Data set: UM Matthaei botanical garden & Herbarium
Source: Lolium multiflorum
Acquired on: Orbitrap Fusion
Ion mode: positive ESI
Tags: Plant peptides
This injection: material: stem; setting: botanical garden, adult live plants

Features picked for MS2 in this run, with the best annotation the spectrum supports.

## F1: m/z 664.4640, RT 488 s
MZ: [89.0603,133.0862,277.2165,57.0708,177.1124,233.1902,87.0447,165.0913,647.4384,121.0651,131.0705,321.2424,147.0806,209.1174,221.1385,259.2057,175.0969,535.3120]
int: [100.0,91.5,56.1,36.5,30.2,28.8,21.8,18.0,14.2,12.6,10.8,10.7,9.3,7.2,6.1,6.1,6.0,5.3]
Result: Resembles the [M+NH4]+ spectrum of Nonoxynol-9 (CCCCCCCCCc1ccc(OCCOCCOCCOCCOCCOCCOCCOCCOCCO)cc1, m/z 634.4525); the precursor differs by +CH2O. That gives C34H62O11 ([M+NH4]+). The link is tentative.
Annotated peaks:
57.0708 = C4H9+
87.0447 = C4H7O2+
89.0603 = C4H9O2+
121.0651 = C8H9O+
131.0705 = C6H11O3+
133.0862 = C6H13O3+
147.0806 = C10H11O+
165.0913 = C10H13O2+
175.0969 = C8H15O4+
177.1124 = C8H17O4+
209.1174 = C12H17O3+
221.1385 = C10H21O5+
277.2165 = C18H29O2+
321.2424 = C20H33O3+
647.4384 = C34H63O11+ (loss of NH3)

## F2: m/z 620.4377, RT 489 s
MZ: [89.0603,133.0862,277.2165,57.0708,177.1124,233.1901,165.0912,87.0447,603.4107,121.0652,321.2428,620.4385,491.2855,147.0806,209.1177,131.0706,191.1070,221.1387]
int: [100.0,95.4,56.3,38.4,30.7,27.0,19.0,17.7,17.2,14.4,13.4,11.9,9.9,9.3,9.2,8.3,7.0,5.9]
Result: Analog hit: Nonoxynol-9 | CCCCCCCCCc1ccc(OCCOCCOCCOCCOCCOCCOCCOCCOCCO)cc1 | [M+NH4]+ | delta -14.0157 | -CH2. Formula C32H58O10, [M+NH4]+. Most simply one CH2 fewer (demethylated form or lower homolog), position undetermined. The formula is firmer than the structure.
Annotated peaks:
57.0708 = C4H9+
87.0447 = C4H7O2+
89.0603 = C4H9O2+
121.0652 = C8H9O+
131.0706 = C6H11O3+
133.0862 = C6H13O3+
147.0806 = C10H11O+
165.0912 = C10H13O2+
177.1124 = C8H17O4+
191.1070 = C12H15O2+
209.1177 = C12H17O3+
221.1387 = C10H21O5+
233.1901 = C16H25O+
277.2165 = C18H29O2+
321.2428 = C20H33O3+
491.2855 = C24H43O10+
603.4107 = C32H59O10+ (loss of NH3)
620.4385 = C32H62NO10+ (precursor)

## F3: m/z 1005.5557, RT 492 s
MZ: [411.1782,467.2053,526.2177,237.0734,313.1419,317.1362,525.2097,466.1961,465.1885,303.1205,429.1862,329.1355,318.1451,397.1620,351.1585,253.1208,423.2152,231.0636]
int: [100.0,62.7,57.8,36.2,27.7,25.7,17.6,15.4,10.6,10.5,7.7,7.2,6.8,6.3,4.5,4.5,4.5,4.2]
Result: Not annotated.

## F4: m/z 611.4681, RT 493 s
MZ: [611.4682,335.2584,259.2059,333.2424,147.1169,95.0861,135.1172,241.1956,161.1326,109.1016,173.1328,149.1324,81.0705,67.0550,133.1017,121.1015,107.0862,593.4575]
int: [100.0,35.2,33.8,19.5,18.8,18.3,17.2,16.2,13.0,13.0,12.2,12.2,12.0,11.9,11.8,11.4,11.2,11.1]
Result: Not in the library, but it fragments like DG 36:6 offset by -2.0157 = -H2. So [M+H]+ of C39H62O5. The scaffold is a hypothesis.
Annotated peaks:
67.0550 = C5H7+
81.0705 = C6H9+
95.0861 = C7H11+
107.0862 = C8H11+
109.1016 = C8H13+
121.1015 = C9H13+
133.1017 = C10H13+
135.1172 = C10H15+
147.1169 = C11H15+
149.1324 = C11H17+
161.1326 = C12H17+
173.1328 = C13H17+
259.2059 = C18H27O+
333.2424 = C21H33O3+
335.2584 = C21H35O3+
611.4682 = C39H63O5+ (precursor)

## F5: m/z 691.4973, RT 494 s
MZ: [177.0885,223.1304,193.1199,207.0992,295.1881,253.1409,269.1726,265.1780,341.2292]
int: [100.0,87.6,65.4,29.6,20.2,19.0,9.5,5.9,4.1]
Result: No annotation.

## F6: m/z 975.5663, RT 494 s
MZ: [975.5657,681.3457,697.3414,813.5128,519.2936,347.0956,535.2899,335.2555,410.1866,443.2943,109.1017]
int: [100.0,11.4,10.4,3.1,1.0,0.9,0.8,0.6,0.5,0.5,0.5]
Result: Unassigned.

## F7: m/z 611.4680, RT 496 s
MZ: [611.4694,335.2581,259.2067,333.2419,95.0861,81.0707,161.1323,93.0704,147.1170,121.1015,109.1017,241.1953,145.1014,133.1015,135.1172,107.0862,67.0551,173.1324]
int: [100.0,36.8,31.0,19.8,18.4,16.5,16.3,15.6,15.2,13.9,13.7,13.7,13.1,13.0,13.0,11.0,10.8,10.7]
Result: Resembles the [M+H]+ spectrum of DG 36:6 (m/z 613.4827); the precursor differs by -H2. Formula C39H62O5, [M+H]+. Reads as two fewer hydrogens (one more ring or double bond). Treat the relationship as a lead only.
Annotated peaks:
67.0551 = C5H7+
81.0707 = C6H9+
93.0704 = C7H9+
95.0861 = C7H11+
107.0862 = C8H11+
109.1017 = C8H13+
121.1015 = C9H13+
133.1015 = C10H13+
135.1172 = C10H15+
145.1014 = C11H13+
147.1170 = C11H15+
161.1323 = C12H17+
173.1324 = C13H17+
259.2067 = C18H27O+
333.2419 = C21H33O3+
335.2581 = C21H35O3+
611.4694 = C39H63O5+ (precursor)
